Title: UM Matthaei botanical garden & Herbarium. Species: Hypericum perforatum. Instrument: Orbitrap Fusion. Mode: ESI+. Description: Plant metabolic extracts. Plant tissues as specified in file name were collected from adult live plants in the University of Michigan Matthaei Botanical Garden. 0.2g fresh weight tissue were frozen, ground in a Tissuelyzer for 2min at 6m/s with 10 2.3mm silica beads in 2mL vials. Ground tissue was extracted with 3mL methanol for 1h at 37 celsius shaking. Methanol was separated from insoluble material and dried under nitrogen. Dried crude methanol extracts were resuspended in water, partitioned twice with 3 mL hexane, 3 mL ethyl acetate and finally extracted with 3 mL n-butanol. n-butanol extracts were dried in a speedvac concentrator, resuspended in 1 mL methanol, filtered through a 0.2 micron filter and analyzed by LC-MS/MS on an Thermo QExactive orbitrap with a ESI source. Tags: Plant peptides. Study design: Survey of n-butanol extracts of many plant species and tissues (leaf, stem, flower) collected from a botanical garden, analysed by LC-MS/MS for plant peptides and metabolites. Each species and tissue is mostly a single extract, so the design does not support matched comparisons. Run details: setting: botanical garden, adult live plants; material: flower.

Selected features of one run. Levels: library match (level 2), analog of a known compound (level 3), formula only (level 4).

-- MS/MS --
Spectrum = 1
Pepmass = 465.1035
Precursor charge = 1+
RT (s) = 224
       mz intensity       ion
  303.050      92.1 C15H11O7+ loss of C6H10O5
  315.050      22.6 C16H11O7+ loss of C5H10O5
  327.052       5.4 C17H11O7+ loss of C4H10O5
  343.046       3.0
  345.061      83.2 C17H13O8+ loss of C4H8O4
  355.082       4.7 C19H15O7+ loss of C2H6O5
  357.063       2.9
  369.061      21.1 C19H13O8+ loss of C2H8O4
  375.071      10.1 C18H15O9+ loss of C3H6O3
  383.076       8.9 C20H15O8+ loss of CH6O4
  387.073       2.9
  399.072      25.8 C20H15O9+ loss of CH6O3
  411.071      18.9 C21H15O9+ loss of 3 H2O
  429.082      58.5 C21H17O10+ loss of 2 H2O
  447.093      69.3 C21H19O11+ loss of H2O
  465.104     100.0 C21H21O12+ precursor
ID: Composition C21H21O12+; not identified further. Estimated probability 1.00.

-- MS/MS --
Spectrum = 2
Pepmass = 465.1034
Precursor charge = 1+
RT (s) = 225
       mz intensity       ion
  303.050      88.0 C15H11O7+ loss of C6H10O5
  315.050      20.8 C16H11O7+ loss of C5H10O5
  327.049       5.3 C17H11O7+ loss of C4H10O5
  345.061      76.1 C17H13O8+ loss of C4H8O4
  355.082       5.1 C19H15O7+ loss of C2H6O5
  357.062       2.7
  369.060      22.4 C19H13O8+ loss of C2H8O4
  375.072      11.9 C18H15O9+ loss of C3H6O3
  383.076       9.7 C20H15O8+ loss of CH6O4
  387.071       2.8
  399.072      23.9 C20H15O9+ loss of CH6O3
  411.072      19.5 C21H15O9+ loss of 3 H2O
  429.082      58.3 C21H17O10+ loss of 2 H2O
  447.093      70.6 C21H19O11+ loss of H2O
  465.103     100.0 C21H21O12+ precursor
ID: Composition C21H21O12+; not identified further. Class: Flavonoids. Estimated probability 1.00.

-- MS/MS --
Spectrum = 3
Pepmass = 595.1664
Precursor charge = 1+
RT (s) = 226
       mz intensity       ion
  307.061      18.3 C18H11O5+
  325.072      62.5 C18H13O6+
  337.070      35.9 C19H13O6+
  349.070      24.6
  355.081      34.8 C19H15O7+
  379.082      62.0
  391.082      28.4
  403.082      25.5
  409.093      56.5
  421.092      40.6
  427.102      59.4 C22H19O9+ loss of C5H12O6
  439.102      54.9
  457.113     100.0 C23H21O10+ loss of C4H10O5
  475.118      23.3
  481.111      38.1
  511.125      19.2 C26H23O11+ loss of CH8O4
  523.125      30.1 C27H23O11+ loss of H8O4
  559.144      24.5 C27H27O13+ loss of 2 H2O
ID: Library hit: Vicenin 2; C27H30O15; [M+H]+; O=c1cc(-c2ccc(O)cc2)oc2c(C3OC(CO)C(O)C(O)C3O)c(O)c(C3OC(CO)C(O)C(O)C3O)c(O)c12. Ambiguous: 5,7-dihydroxy-3-(4-hydroxyphenyl)-6,8-bis[3,4,5-trihydroxy-6-(hydroxymethyl)oxan-2-yl]chromen-4-one (O=c1c(-c2ccc(O)cc2)coc2c(C3OC(CO)C(O)C(O)C3O)c(O)c(C3OC(CO)C(O)C(O)C3O)c(O)c12) fits too.

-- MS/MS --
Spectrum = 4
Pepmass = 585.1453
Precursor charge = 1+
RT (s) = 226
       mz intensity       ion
   85.029      15.4 C4H5O2+
   97.029       4.0 C5H5O2+
  127.039       4.1 C6H7O3+
  145.050      11.5 C6H9O4+
  261.040     100.0 C13H9O6+
  423.092      13.5 C19H19O11+ loss of C6H10O5
ID: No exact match. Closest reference: kaempferol-3-O-hexoxyl-hexoside, O=c1c(OC2OC(COC3OC(CO)C(O)C(O)C3O)C(O)C(O)C2O)c(-c2ccc(O)cc2)oc2cc(O)cc(O)c12 ([M+H]+ 611.1607), shifted by -26.0157 (-C2H2). So [M+H]+ of C25H28O16. Probably C2H2 fewer; the site is not known. The link is tentative.

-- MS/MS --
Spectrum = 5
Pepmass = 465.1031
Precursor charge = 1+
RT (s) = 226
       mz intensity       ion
  217.050       2.9
  303.050      75.1 C15H11O7+ loss of C6H10O5
  315.050      20.8 C16H11O7+ loss of C5H10O5
  327.050       7.1 C17H11O7+ loss of C4H10O5
  343.045       3.0
  345.061      77.8 C17H13O8+ loss of C4H8O4
  355.082       2.9
  369.061      22.6 C19H13O8+ loss of C2H8O4
  375.070      10.3 C18H15O9+ loss of C3H6O3
  383.076       9.7 C20H15O8+ loss of CH6O4
  387.071       2.4
  399.072      27.1 C20H15O9+ loss of CH6O3
  411.072      16.3 C21H15O9+ loss of 3 H2O
  429.082      56.8 C21H17O10+ loss of 2 H2O
  447.093      71.3 C21H19O11+ loss of H2O
  465.103     100.0 C21H21O12+ precursor
ID: Composition C21H21O12+; not identified further. Estimated probability 1.00.

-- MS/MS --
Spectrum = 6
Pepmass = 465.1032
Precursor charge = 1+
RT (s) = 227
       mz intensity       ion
  303.050      70.1 C15H11O7+ loss of C6H10O5
  315.050      21.6 C16H11O7+ loss of C5H10O5
  327.050       7.2 C17H11O7+ loss of C4H10O5
  345.061      77.3 C17H13O8+ loss of C4H8O4
  355.082       4.4 C19H15O7+ loss of C2H6O5
  369.061      21.2 C19H13O8+ loss of C2H8O4
  375.071      11.4 C18H15O9+ loss of C3H6O3
  383.077       7.6 C20H15O8+ loss of CH6O4
  387.070       3.8 C19H15O9+ loss of C2H6O3
  399.072      22.9 C20H15O9+ loss of CH6O3
  411.071      17.3 C21H15O9+ loss of 3 H2O
  429.082      58.7 C21H17O10+ loss of 2 H2O
  447.092      68.8 C21H19O11+ loss of H2O
  465.103     100.0 C21H21O12+ precursor
ID: Composition C21H21O12+; not identified further. Estimated probability 1.00.

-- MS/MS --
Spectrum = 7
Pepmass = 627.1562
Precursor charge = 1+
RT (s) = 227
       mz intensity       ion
  303.050     100.0 C15H11O7+
  345.062       3.2
  447.098       4.2 C14H23O16+ loss of C13H8O
  465.104      71.5 C21H21O12+ loss of C6H10O5
  627.156      33.9 C27H31O17+ precursor
ID: Quercetin 3-O-sophoroside, O=c1c(OC2OC(CO)C(O)C(O)C2OC2OC(CO)C(O)C(O)C2O)c(-c2ccc(O)c(O)c2)oc2cc(O)cc(O)c12 or a close isomer (C27H30O17, [M+H]+). Estimated probability 0.90.
Structure candidates for C27H30O17 [M+H]+, most likely first: q-Gal-glu, O=c1c(OC2OC(CO)C(O)C(O)C2O)c(-c2ccc(O)c(O)c2)oc2cc(OC3OC(CO)C(O)C(O)C3O)cc(O)c12: 0.24; Quercetin 3-gentiobioside, O=c1c(OC2OC(COC3OC(CO)C(O)C(O)C3O)C(O)C(O)C2O)c(-c2ccc(O)c(O)c2)oc2cc(O)cc(O)c12: 0.07; Quercetin 3-O-sophoroside, O=c1c(OC2OC(CO)C(O)C(O)C2OC2OC(CO)C(O)C(O)C2O)c(-c2ccc(O)c(O)c2)oc2cc(O)cc(O)c12: 0.07; Quercetin-3,4'-O-di-beta-glucoside, O=c1c(OC2OC(CO)C(O)C(O)C2O)c(-c2ccc(OC3OC(CO)C(O)C(O)C3O)c(O)c2)oc2cc(O)cc(O)c12: 0.04; Quercetin 3-beta-laminaribioside, O=c1c(OC2OC(CO)C(O)C(OC3OC(CO)C(O)C(O)C3O)C2O)c(-c2ccc(O)c(O)c2)oc2cc(O)cc(O)c12: 0.04; something else: 0.54

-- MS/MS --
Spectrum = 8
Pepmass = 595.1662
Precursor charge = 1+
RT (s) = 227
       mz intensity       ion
  325.071      59.5 C18H13O6+
  337.071      39.1 C19H13O6+
  349.071      19.5
  355.082      27.5 C19H15O7+
  379.081      62.5
  391.081      23.2
  403.082      21.3
  409.092      46.1
  421.094      33.3
  427.103      59.1 C22H19O9+ loss of C5H12O6
  439.101      37.2
  457.113     100.0 C23H21O10+ loss of C4H10O5
  475.125      18.3
  481.114      31.9 C25H21O10+ loss of C2H10O5
  511.123      24.4 C26H23O11+ loss of CH8O4
  523.121      21.6
  541.136      23.5 C27H25O12+ loss of 3 H2O
  559.143      25.3 C27H27O13+ loss of 2 H2O
ID: Vicenin 2, C27H30O15, [M+H]+, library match (level 2). SMILES OCC1OC(c2c(O)c(C3OC(CO)C(O)C(O)C3O)c3oc(-c4ccc(O)cc4)cc(=O)c3c2O)C(O)C(O)C1O Alternative with the same formula: 5,7-dihydroxy-3-(4-hydroxyphenyl)-6,8-bis[3,4,5-trihydroxy-6-(hydroxymethyl)oxan-2-yl]chromen-4-one (O=c1c(-c2ccc(O)cc2)coc2c(C3OC(CO)C(O)C(O)C3O)c(O)c(C3OC(CO)C(O)C(O)C3O)c(O)c12).

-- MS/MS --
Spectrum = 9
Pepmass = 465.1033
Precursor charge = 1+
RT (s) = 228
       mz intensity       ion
  303.050      71.3 C15H11O7+ loss of C6H10O5
  315.050      21.4 C16H11O7+ loss of C5H10O5
  327.050       7.1 C17H11O7+ loss of C4H10O5
  343.045       2.6
  345.061      77.8 C17H13O8+ loss of C4H8O4
  355.081       4.8 C19H15O7+ loss of C2H6O5
  369.061      21.7 C19H13O8+ loss of C2H8O4
  375.070      11.9 C18H15O9+ loss of C3H6O3
  383.077       9.7 C20H15O8+ loss of CH6O4
  399.071      23.8 C20H15O9+ loss of CH6O3
  411.071      16.6 C21H15O9+ loss of 3 H2O
  429.082      54.8 C21H17O10+ loss of 2 H2O
  447.029       2.6
  447.093      71.3 C21H19O11+ loss of H2O
  465.103     100.0 C21H21O12+ precursor
ID: Composition C21H21O12+; not identified further. Class: Flavonoids. Estimated probability 1.00.

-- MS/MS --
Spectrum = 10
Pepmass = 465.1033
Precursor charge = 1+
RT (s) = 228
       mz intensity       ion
   85.029       2.8
  217.050       2.8
  303.050      82.9 C15H11O7+ loss of C6H10O5
  315.050      21.9 C16H11O7+ loss of C5H10O5
  327.049       6.6 C17H11O7+ loss of C4H10O5
  343.044       3.9 C17H11O8+ loss of C4H10O4
  345.061      72.1 C17H13O8+ loss of C4H8O4
  355.082       5.8 C19H15O7+ loss of C2H6O5
  369.061      22.6 C19H13O8+ loss of C2H8O4
  375.070       8.6 C18H15O9+ loss of C3H6O3
  383.074       7.0
  387.072       3.3 C19H15O9+ loss of C2H6O3
  399.071      22.9 C20H15O9+ loss of CH6O3
  411.071      15.2 C21H15O9+ loss of 3 H2O
  429.023       2.8
  429.082      55.0 C21H17O10+ loss of 2 H2O
  447.093      68.8 C21H19O11+ loss of H2O
  465.103     100.0 C21H21O12+ precursor
ID: Composition C21H21O12+; not identified further. Estimated probability 1.00.

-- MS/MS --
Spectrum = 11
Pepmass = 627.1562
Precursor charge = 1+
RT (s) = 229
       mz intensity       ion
  303.050     100.0 C15H11O7+
  465.103      58.7 C21H21O12+ loss of C6H10O5
  627.155      12.1 C27H31O17+ precursor
ID: Composition C27H31O17+; not identified further. Class: Flavonoids. Estimated probability 1.00.
Structure candidates for C27H30O17 [M+H]+, most likely first: q-Gal-glu, O=c1c(OC2OC(CO)C(O)C(O)C2O)c(-c2ccc(O)c(O)c2)oc2cc(OC3OC(CO)C(O)C(O)C3O)cc(O)c12: 0.12; something else: 0.88

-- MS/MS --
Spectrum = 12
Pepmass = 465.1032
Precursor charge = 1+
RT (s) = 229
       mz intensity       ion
  303.050      80.0 C15H11O7+ loss of C6H10O5
  315.050      20.8 C16H11O7+ loss of C5H10O5
  327.050       6.0 C17H11O7+ loss of C4H10O5
  343.043       2.8
  345.061      80.3 C17H13O8+ loss of C4H8O4
  355.081       4.9 C19H15O7+ loss of C2H6O5
  369.061      24.3 C19H13O8+ loss of C2H8O4
  375.071      10.3 C18H15O9+ loss of C3H6O3
  383.076       8.5 C20H15O8+ loss of CH6O4
  387.071       2.4
  399.071      23.2 C20H15O9+ loss of CH6O3
  411.073      16.5 C21H15O9+ loss of 3 H2O
  429.082      51.0 C21H17O10+ loss of 2 H2O
  447.092      63.4 C21H19O11+ loss of H2O
  465.103     100.0 C21H21O12+ precursor
ID: Composition C21H21O12+; not identified further. Estimated probability 1.00.

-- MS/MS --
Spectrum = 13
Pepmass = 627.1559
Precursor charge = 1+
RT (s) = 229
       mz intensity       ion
   85.029       3.1
  303.050     100.0 C15H11O7+
  465.103      63.5 C21H21O12+ loss of C6H10O5
  627.157      12.8 C27H31O17+ precursor
ID: Composition C27H31O17+; not identified further. Class: Flavonoids. Estimated probability 1.00.
Structure candidates for C27H30O17 [M+H]+, most likely first: q-Gal-glu, O=c1c(OC2OC(CO)C(O)C(O)C2O)c(-c2ccc(O)c(O)c2)oc2cc(OC3OC(CO)C(O)C(O)C3O)cc(O)c12: 0.12; something else: 0.88

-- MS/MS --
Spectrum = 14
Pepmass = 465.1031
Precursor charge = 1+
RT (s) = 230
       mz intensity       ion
  303.050      85.8 C15H11O7+ loss of C6H10O5
  315.050      21.0 C16H11O7+ loss of C5H10O5
  327.051       5.9 C17H11O7+ loss of C4H10O5
  345.061      84.2 C17H13O8+ loss of C4H8O4
  355.081       4.6 C19H15O7+ loss of C2H6O5
  369.060      19.9 C19H13O8+ loss of C2H8O4
  375.073       9.0 C18H15O9+ loss of C3H6O3
  383.077       7.3 C20H15O8+ loss of CH6O4
  399.071      28.1 C20H15O9+ loss of CH6O3
  411.072      15.8 C21H15O9+ loss of 3 H2O
  429.082      57.5 C21H17O10+ loss of 2 H2O
  447.093      72.1 C21H19O11+ loss of H2O
  465.104     100.0 C21H21O12+ precursor
ID: Composition C21H21O12+; not identified further. Estimated probability 1.00.

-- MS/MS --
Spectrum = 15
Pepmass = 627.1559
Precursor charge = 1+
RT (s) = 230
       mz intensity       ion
  303.050     100.0 C15H11O7+
  345.059       5.6 C17H13O8+
  429.084       3.7
  447.095       8.2 C21H19O11+ loss of C6H12O6
  465.103      67.9 C21H21O12+ loss of C6H10O5
  627.156      17.0 C27H31O17+ precursor
ID: Quercetin 3-O-sophoroside, O=c1c(OC2OC(CO)C(O)C(O)C2OC2OC(CO)C(O)C(O)C2O)c(-c2ccc(O)c(O)c2)oc2cc(O)cc(O)c12 or a close isomer (C27H30O17, [M+H]+). Estimated probability 0.90.
Structure candidates for C27H30O17 [M+H]+, most likely first: q-Gal-glu, O=c1c(OC2OC(CO)C(O)C(O)C2O)c(-c2ccc(O)c(O)c2)oc2cc(OC3OC(CO)C(O)C(O)C3O)cc(O)c12: 0.24; Quercetin 3-gentiobioside, O=c1c(OC2OC(COC3OC(CO)C(O)C(O)C3O)C(O)C(O)C2O)c(-c2ccc(O)c(O)c2)oc2cc(O)cc(O)c12: 0.07; Quercetin 3-O-sophoroside, O=c1c(OC2OC(CO)C(O)C(O)C2OC2OC(CO)C(O)C(O)C2O)c(-c2ccc(O)c(O)c2)oc2cc(O)cc(O)c12: 0.07; Quercetin-3,4'-O-di-beta-glucoside, O=c1c(OC2OC(CO)C(O)C(O)C2O)c(-c2ccc(OC3OC(CO)C(O)C(O)C3O)c(O)c2)oc2cc(O)cc(O)c12: 0.04; Quercetin 3-beta-laminaribioside, O=c1c(OC2OC(CO)C(O)C(OC3OC(CO)C(O)C(O)C3O)C2O)c(-c2ccc(O)c(O)c2)oc2cc(O)cc(O)c12: 0.04; something else: 0.54

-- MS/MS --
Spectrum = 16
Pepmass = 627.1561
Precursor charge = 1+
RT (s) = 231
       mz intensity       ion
  303.050      82.6 C15H11O7+
  345.061      16.0 C17H13O8+
  369.061       3.9 C19H13O8+
  399.071       5.7 C20H15O9+
  411.070       3.1
  429.082      11.7 C21H17O10+ loss of C6H14O7
  447.093      24.2 C21H19O11+ loss of C6H12O6
  465.103     100.0 C21H21O12+ loss of C6H10O5
  627.155      25.9 C27H31O17+ precursor
ID: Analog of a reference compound (O=c1cc(-c2ccc(O)c(O)c2)oc2c(C3OC(CO)C(O)C(O)C3OC3OC(CO)C(O)C(O)C3O)c(O)cc(O)c12); mass difference +15.9949, +O. Likely C27H30O17, observed as [M+H]+. Treat the relationship as a lead only.

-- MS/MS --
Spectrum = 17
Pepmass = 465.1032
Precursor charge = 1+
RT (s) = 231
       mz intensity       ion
   85.029       3.5 C4H5O2+
  303.050      76.6 C15H11O7+ loss of C6H10O5
  315.050      19.1 C16H11O7+ loss of C5H10O5
  327.051       7.1 C17H11O7+ loss of C4H10O5
  333.654       3.2
  333.689       2.9
  345.061      75.0 C17H13O8+ loss of C4H8O4
  355.082       5.0 C19H15O7+ loss of C2H6O5
  369.061      25.0 C19H13O8+ loss of C2H8O4
  375.071      10.5 C18H15O9+ loss of C3H6O3
  383.077       7.1 C20H15O8+ loss of CH6O4
  399.071      21.0 C20H15O9+ loss of CH6O3
  411.071      16.1 C21H15O9+ loss of 3 H2O
  429.082      67.2 C21H17O10+ loss of 2 H2O
  447.093      69.5 C21H19O11+ loss of H2O
  465.104     100.0 C21H21O12+ precursor
ID: Composition C21H21O12+; not identified further. Class: Flavonoids. Estimated probability 1.00.

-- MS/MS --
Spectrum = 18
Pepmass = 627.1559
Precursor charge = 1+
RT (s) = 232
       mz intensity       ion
   85.029       3.6
  303.050      85.9 C15H11O7+
  345.061      10.4 C17H13O8+
  369.059       3.4
  429.083       8.1 C21H17O10+ loss of C6H14O7
  447.092      18.6 C21H19O11+ loss of C6H12O6
  465.103     100.0 C21H21O12+ loss of C6H10O5
  627.156      24.4 C27H31O17+ precursor
ID: Ion C27H31O17+, likely [M+H]+ of C27H30O17; structure open. Estimated probability 0.93.

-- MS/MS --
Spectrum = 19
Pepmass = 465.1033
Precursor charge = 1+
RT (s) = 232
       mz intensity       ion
   85.029       3.8 C4H5O2+
  303.050      77.3 C15H11O7+ loss of C6H10O5
  315.050      20.8 C16H11O7+ loss of C5H10O5
  327.051       6.5 C17H11O7+ loss of C4H10O5
  343.047       2.9
  345.061      88.8 C17H13O8+ loss of C4H8O4
  355.083       5.4 C19H15O7+ loss of C2H6O5
  369.061      23.2 C19H13O8+ loss of C2H8O4
  375.072       8.7 C18H15O9+ loss of C3H6O3
  383.076       9.0 C20H15O8+ loss of CH6O4
  399.072      25.4 C20H15O9+ loss of CH6O3
  411.071      17.7 C21H15O9+ loss of 3 H2O
  429.082      54.5 C21H17O10+ loss of 2 H2O
  447.093      72.9 C21H19O11+ loss of H2O
  465.103     100.0 C21H21O12+ precursor
ID: Composition C21H21O12+; not identified further. Estimated probability 1.00.

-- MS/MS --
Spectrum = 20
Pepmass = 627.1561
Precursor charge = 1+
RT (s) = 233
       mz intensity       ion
   85.029       3.5
  303.050     100.0 C15H11O7+
  465.104      50.3 C21H21O12+ loss of C6H10O5
  627.154      14.4 C27H31O17+ precursor
ID: Quercetin 3-O-sophoroside, O=c1c(OC2OC(CO)C(O)C(O)C2OC2OC(CO)C(O)C(O)C2O)c(-c2ccc(O)c(O)c2)oc2cc(O)cc(O)c12 or a close isomer (C27H30O17, [M+H]+). Estimated probability 0.92.
Structure candidates for C27H30O17 [M+H]+, most likely first: q-Gal-glu, O=c1c(OC2OC(CO)C(O)C(O)C2O)c(-c2ccc(O)c(O)c2)oc2cc(OC3OC(CO)C(O)C(O)C3O)cc(O)c12: 0.24; Quercetin 3-gentiobioside, O=c1c(OC2OC(COC3OC(CO)C(O)C(O)C3O)C(O)C(O)C2O)c(-c2ccc(O)c(O)c2)oc2cc(O)cc(O)c12: 0.07; Quercetin 3-O-sophoroside, O=c1c(OC2OC(CO)C(O)C(O)C2OC2OC(CO)C(O)C(O)C2O)c(-c2ccc(O)c(O)c2)oc2cc(O)cc(O)c12: 0.07; Quercetin-3,4'-O-di-beta-glucoside, O=c1c(OC2OC(CO)C(O)C(O)C2O)c(-c2ccc(OC3OC(CO)C(O)C(O)C3O)c(O)c2)oc2cc(O)cc(O)c12: 0.04; Quercetin 3-beta-laminaribioside, O=c1c(OC2OC(CO)C(O)C(OC3OC(CO)C(O)C(O)C3O)C2O)c(-c2ccc(O)c(O)c2)oc2cc(O)cc(O)c12: 0.04; something else: 0.54
